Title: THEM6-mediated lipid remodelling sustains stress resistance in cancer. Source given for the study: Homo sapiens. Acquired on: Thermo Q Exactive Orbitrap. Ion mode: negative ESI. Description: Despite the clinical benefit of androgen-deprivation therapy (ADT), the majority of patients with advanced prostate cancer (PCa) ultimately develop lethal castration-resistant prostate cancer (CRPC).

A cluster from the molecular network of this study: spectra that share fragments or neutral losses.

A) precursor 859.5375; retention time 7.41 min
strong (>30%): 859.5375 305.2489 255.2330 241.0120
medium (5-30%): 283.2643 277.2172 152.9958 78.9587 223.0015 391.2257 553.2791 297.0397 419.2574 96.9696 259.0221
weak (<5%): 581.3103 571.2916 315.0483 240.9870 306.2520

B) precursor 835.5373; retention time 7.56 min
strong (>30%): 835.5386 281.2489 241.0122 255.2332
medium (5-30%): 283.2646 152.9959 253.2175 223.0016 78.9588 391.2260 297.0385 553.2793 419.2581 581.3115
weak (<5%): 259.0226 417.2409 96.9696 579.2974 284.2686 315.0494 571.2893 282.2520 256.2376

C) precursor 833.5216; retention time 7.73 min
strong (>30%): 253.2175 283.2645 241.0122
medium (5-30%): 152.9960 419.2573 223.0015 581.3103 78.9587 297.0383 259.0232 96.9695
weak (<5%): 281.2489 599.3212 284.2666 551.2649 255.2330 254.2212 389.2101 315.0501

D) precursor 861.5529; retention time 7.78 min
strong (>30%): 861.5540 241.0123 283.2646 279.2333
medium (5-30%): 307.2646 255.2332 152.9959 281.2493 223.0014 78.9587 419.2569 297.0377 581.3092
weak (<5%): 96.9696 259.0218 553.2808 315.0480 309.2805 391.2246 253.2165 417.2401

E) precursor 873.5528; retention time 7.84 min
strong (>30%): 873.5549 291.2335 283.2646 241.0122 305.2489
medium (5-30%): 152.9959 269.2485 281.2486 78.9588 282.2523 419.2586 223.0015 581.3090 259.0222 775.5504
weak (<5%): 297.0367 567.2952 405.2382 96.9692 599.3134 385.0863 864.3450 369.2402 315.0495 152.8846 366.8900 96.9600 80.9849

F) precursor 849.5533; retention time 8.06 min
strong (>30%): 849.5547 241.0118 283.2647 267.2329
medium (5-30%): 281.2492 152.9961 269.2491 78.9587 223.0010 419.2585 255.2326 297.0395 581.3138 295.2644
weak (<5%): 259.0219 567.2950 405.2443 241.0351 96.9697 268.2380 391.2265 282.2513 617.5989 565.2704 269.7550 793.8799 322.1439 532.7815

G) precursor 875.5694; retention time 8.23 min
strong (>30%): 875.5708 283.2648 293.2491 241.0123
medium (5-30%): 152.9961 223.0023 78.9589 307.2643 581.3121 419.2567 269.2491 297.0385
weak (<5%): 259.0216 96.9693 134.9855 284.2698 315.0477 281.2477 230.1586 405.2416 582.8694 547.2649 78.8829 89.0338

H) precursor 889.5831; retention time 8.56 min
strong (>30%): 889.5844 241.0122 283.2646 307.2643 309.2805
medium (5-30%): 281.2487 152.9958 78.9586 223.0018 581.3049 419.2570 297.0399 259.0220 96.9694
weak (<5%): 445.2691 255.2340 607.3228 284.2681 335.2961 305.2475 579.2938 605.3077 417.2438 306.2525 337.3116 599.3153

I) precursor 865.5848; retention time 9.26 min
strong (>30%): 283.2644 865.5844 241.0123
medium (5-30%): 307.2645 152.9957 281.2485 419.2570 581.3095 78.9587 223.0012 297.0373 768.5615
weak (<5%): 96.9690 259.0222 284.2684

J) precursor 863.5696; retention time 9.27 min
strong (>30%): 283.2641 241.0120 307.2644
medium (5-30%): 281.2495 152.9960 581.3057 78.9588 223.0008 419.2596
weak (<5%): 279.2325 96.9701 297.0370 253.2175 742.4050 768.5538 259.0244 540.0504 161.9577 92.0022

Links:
A - B: 24.0002 (+C2)
E - A: 14.0153 (+CH2)
H - B: 54.0458 (+C4H6)
D - B: 26.0156 (+C2H2)
B - C: 2.0156 (+H2)
G - E: 2.0166 (+H2)
H - F: 40.0298 (+C3H4)
H - I: 23.9983 (+C2)
H - J: 26.0134 (+C2H2)

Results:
A: Fragments are those of a phosphatidylinositol. Mass fits PI 36:3, C45H81O13P, as [M-H]-. Only the total of carbons and double bonds is known.
B: [M-H]- of PI 34:1, C43H81O13P (rule-based lipid annotation).
E: Lipid: PI 37:3 (C46H83O13P, [M-H]-).
H: Level 3: PI 38:2 | C47H87O13P | [M-H]-. Sum composition; the individual chains are not resolved.
D: PI 36:2, C45H83O13P, [M-H]-; phosphatidylinositol by its class-specific fragments. Only the total of carbons and double bonds is known.
C: Fragments are those of a phosphatidylinositol. Mass fits PI 16:1_18:1, C43H79O13P, as [M-H]-.
G: Head-group and chain ions give phosphatidylinositol: PI 18:0_19:2, C46H85O13P, [M-H]-.
F: PI 35:1, C44H83O13P, [M-H]-; phosphatidylinositol by its class-specific fragments. Sum composition; the individual chains are not resolved.
I: Lipid: PI 18:0_18:0 (C45H87O13P, [M-H]-).
J: phosphatidylinositol; PI 18:0_18:1; C45H85O13P; [M-H]-. Chain lengths come from the fragments; sn-positions and double-bond positions are open.
